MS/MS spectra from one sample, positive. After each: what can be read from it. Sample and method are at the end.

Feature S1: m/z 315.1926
55.0547 | 0.08 C4H7+; 57.0703 | 0.34 C4H9+; 67.0546 | 0.27 C5H7+; 69.0702 | 0.30 C5H9+; 71.0857 | 0.11 C5H11+; 81.0699 | 0.46 C6H9+; 83.0857 | 0.20 C6H11+; 85.0647 | 0.06 C5H9O+; 85.1012 | 0.11 C6H13+; 93.0696 | 0.09 C7H9+; 95.0855 | 0.55 C7H11+; 97.0647 | 0.07 C6H9O+; 97.1012 | 0.25 C7H13+; 104.1068 | 0.11; 107.0852 | 0.09 C8H11+; 109.1011 | 0.31 C8H13+; 111.0803 | 0.11 C7H11O+; 111.1168 | 0.07 C8H15+; 121.1008 | 0.32 C9H13+; 123.1170 | 0.08 C9H15+; 125.0955 | 0.07 C8H13O+; 135.1168 | 0.26 C10H15+; 137.1329 | 0.08 C10H17+; 147.1164 | 0.07 C11H15+; 149.1325 | 0.07 C11H17+; 163.1487 | 0.06 C12H19+; 169.0452 | 0.11; 174.2205 | 0.06; 177.1650 | 0.05; 184.0737 | 0.10; 203.0466 | 0.07; 233.2263 | 0.09; 251.2373 | 0.08; 279.2310 | 0.10; 295.1700 | 0.05; 315.1934 | 1.00 precursor
The ion is C18H28NaO3+. This ion alone may not settle the call. (p = 0.95). Retention time: 394 s.

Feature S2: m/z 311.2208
55.0547 | 0.17 C4H7+; 57.0703 | 0.55 C4H9+; 67.0545 | 0.38 C5H7+; 69.0702 | 0.24 C5H9+; 71.0493 | 0.06 C4H7O+; 71.0857 | 0.33 C5H11+; 79.0546 | 0.13 C6H7+; 81.0700 | 0.61 C6H9+; 83.0494 | 0.06 C5H7O+; 83.0855 | 0.26 C6H11+; 85.1012 | 0.29 C6H13+; 93.0698 | 0.23 C7H9+; 95.0854 | 0.75 C7H11+; 97.1010 | 0.26 C7H13+; 99.0804 | 0.17 C6H11O+; 107.0856 | 0.23 C8H11+; 109.1013 | 0.55 C8H13+; 113.0960 | 0.12; 121.1005 | 0.22 C9H13+; 123.1168 | 0.20 C9H15+; 125.0595 | 0.06 C7H9O2+; 125.0959 | 0.17 C8H13O+; 127.1117 | 0.14; 133.1011 | 0.06 C10H13+; 135.1167 | 0.18 C10H15+; 137.1323 | 0.06 C10H17+; 147.1170 | 0.06 C11H15+; 151.1117 | 0.06 C10H15O+; 167.1067 | 0.11 C10H15O2+; 183.1744 | 0.25; 251.2004 | 0.83; 261.2213 | 0.12; 265.2157 | 0.16; 279.1950 | 0.47; 279.2310 | 0.38; 311.2217 | 1.00 precursor
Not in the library, but it fragments like FA 18:2;O offset by +13.9793 = +O -H2. Likely C18H30O4, observed as [M+H]+. The scaffold is a hypothesis. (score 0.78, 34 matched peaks). Retention time: 398 s.

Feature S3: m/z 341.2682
55.0547 | 0.51 C4H7+; 57.0704 | 0.73 C4H9+; 67.0546 | 0.55 C5H7+; 69.0702 | 0.73 C5H9+; 71.0858 | 0.47 C5H11+; 75.0263 | 0.14; 79.0544 | 0.12 C6H7+; 81.0700 | 0.91 C6H9+; 83.0856 | 0.62 C6H11+; 85.1013 | 0.22 C6H13+; 93.0366 | 0.34; 93.0699 | 0.51 C7H9+; 95.0855 | 0.85 C7H11+; 97.1013 | 0.54 C7H13+; 105.0696 | 0.14 C8H9+; 107.0856 | 0.42 C8H11+; 109.1013 | 0.64 C8H13+; 119.0856 | 0.11 C9H11+; 121.1012 | 0.82 C9H13+; 123.1169 | 0.28 C9H15+; 125.0962 | 0.11 C8H13O+; 133.1011 | 0.30 C10H13+; 135.1167 | 0.54 C10H15+; 147.1172 | 0.12 C11H15+; 149.1327 | 0.12 C11H17+; 215.1298 | 0.10; 259.2414 | 0.13; 277.2511 | 0.25; 285.1736 | 0.82; 303.1830 | 0.43; 305.2470 | 1.00; 308.1899 | 0.24; 320.2293 | 0.52; 320.7314 | 0.27; 337.2046 | 0.12; 341.2671 | 0.48 precursor
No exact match. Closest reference: MG 16:1 ([M+H]+ 329.2686), shifted by +12.0000 (+C). Formula C20H36O4, [M+H]+. The formula is firmer than the structure. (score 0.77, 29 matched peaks). Retention time: 419 s.

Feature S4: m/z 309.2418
57.0704 | 0.05 C4H9+; 67.0546 | 0.04 C5H7+; 69.0702 | 0.07 C5H9+; 81.0700 | 0.13 C6H9+; 83.0856 | 0.04 C6H11+; 93.0697 | 0.05 C7H9+; 95.0855 | 0.16 C7H11+; 105.0698 | 0.04 C8H9+; 107.0854 | 0.06 C8H11+; 109.1014 | 0.08 C8H13+; 121.1012 | 0.09 C9H13+; 123.0805 | 0.07 C8H11O+; 123.1164 | 0.08 C9H15+; 133.1013 | 0.05 C10H13+; 135.1170 | 0.05; 137.0963 | 0.05; 147.1174 | 0.05 C11H15+; 151.1117 | 0.04 C10H15O+; 161.1331 | 0.05 C12H17+; 165.1270 | 0.04 C11H17O+; 175.1485 | 0.05 C13H19+; 177.1634 | 0.04 C13H21+; 179.1428 | 0.09 C12H19O+; 193.1593 | 0.06 C13H21O+; 231.2108 | 0.13 C17H27+ (loss of C2H6O3); 241.1956 | 0.09; 249.2212 | 0.34 C17H29O+ (loss of C2H4O2); 259.2050 | 0.10 C18H27O+ (loss of CH6O2); 277.2159 | 1.00 C18H29O2+ (loss of CH4O); 278.2199 | 0.13; 309.2404 | 0.05 precursor
Level 3: related to the [M+H]+ ion of Methyl jasmonate, CCC=CCC1C(=O)CCC1CC(=O)OC, with +C6H12 (+84.0939 Da). Ion C19H33O3+, neutral C19H32O3. The scaffold is a hypothesis. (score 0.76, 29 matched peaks). Retention time: 425 s.

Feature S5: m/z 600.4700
57.0704 | 0.21 C4H9+; 59.0496 | 0.16 C3H7O+; 71.0858 | 0.18 C5H11+; 73.0651 | 0.06 C4H9O+; 85.1013 | 0.18 C6H13+; 87.0444 | 0.05 C4H7O2+; 89.0597 | 1.00 C4H9O2+; 130.0867 | 0.07; 133.0859 | 0.54 C6H13O3+; 177.1122 | 0.06 C8H17O4+; 264.8682 | 0.05; 373.2177 | 0.05; 458.4685 | 0.05; 493.8769 | 0.04
The ion is C30H66NO10+. Likely class: Organooxygen compounds. (p = 1.00). Retention time: 426 s.

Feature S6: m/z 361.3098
57.0703 | 0.09 C4H9+; 58.9997 | 0.05; 62.0115 | 0.05; 67.0546 | 0.50 C5H7+; 69.0702 | 0.09 C5H9+; 71.0858 | 0.07 C5H11+; 72.9976 | 0.05; 79.0545 | 0.40 C6H7+; 81.0699 | 0.45 C6H9+; 83.0857 | 0.09 C6H11+; 91.0544 | 0.10 C7H7+; 93.0699 | 1.00 C7H9+; 95.0855 | 0.35 C7H11+; 97.0645 | 0.07 C6H9O+; 97.1013 | 0.21 C7H13+; 105.0696 | 0.07 C8H9+; 107.0854 | 0.46 C8H11+; 109.1009 | 0.22 C8H13+; 119.0858 | 0.06 C9H11+; 121.1011 | 0.89 C9H13+; 123.1168 | 0.12 C9H15+; 131.0861 | 0.07 C10H11+; 133.1007 | 0.10 C10H13+; 135.1169 | 0.32 C10H15+; 137.1325 | 0.08 C10H17+; 149.1335 | 0.13; 165.9913 | 0.05; 184.7784 | 0.06; 190.8267 | 0.05; 198.9666 | 0.06; 291.2684 | 0.07 C20H35O+ (loss of C4H6O); 308.2928 | 0.07; 321.2396 | 0.44; 324.3230 | 0.06; 343.3011 | 0.11; 361.3099 | 0.65 precursor
The ion is C24H41O2+. Likely class: Fatty Acyls. (p = 1.00). Retention time: 428 s.

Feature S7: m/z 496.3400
57.0704 | 0.06 C4H9+; 71.0858 | 0.07 C5H11+; 86.0965 | 0.07 C5H12N+; 104.1069 | 0.60 C5H14NO+; 150.9803 | 0.05; 184.0734 | 1.00 C5H15NO4P+; 211.1002 | 0.06; 215.0895 | 0.43; 221.1160 | 0.06; 355.3206 | 0.09 C22H43O3+; 496.3365 | 0.13 precursor
The ion is C24H51NO7P+. Likely class: Glycerophospholipids. (p = 1.00). Retention time: 430 s.

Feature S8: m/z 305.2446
57.0704 | 0.08 C4H9+; 67.0546 | 0.10 C5H7+; 69.0702 | 0.07 C5H9+; 79.0241 | 0.05; 81.0701 | 0.20 C6H9+; 84.9598 | 0.10; 93.0699 | 0.11 C7H9+; 95.0853 | 0.13 C7H11+; 105.0701 | 0.06 C8H9+; 107.0856 | 0.12 C8H11+; 109.1011 | 0.11 C8H13+; 119.0852 | 0.10 C9H11+; 121.1007 | 0.18 C9H13+; 133.1008 | 0.09 C10H13+; 135.1164 | 0.06 C10H15+; 147.1163 | 0.12 C11H15+; 149.1328 | 0.08 C11H17+; 175.1475 | 0.07; 203.1790 | 0.10 C15H23+; 240.8692 | 0.05; 245.2259 | 0.08 C18H29+ (loss of H5NaO2); 258.8843 | 0.05; 259.1217 | 0.09; 259.2401 | 0.05; 263.2354 | 0.10 C16H32NaO+ (loss of C2H2O); 287.2375 | 0.11; 288.2390 | 0.06; 305.2445 | 1.00 precursor
The ion is C18H34NaO2+. This ion alone may not settle the call. (p = 0.96). Retention time: 447 s.

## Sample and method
Source: Mus musculus
MS platform: Q Exactive
Study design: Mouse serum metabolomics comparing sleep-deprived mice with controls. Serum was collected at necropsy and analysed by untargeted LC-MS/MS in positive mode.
Run details: material: serum; extract: methanol-water (4:1); method: C18 reverse phase, positive mode, Q Exactive; treatment: sleep deprivation; strain: C57BL/6N
Study: ONR Primary - plasma
Repository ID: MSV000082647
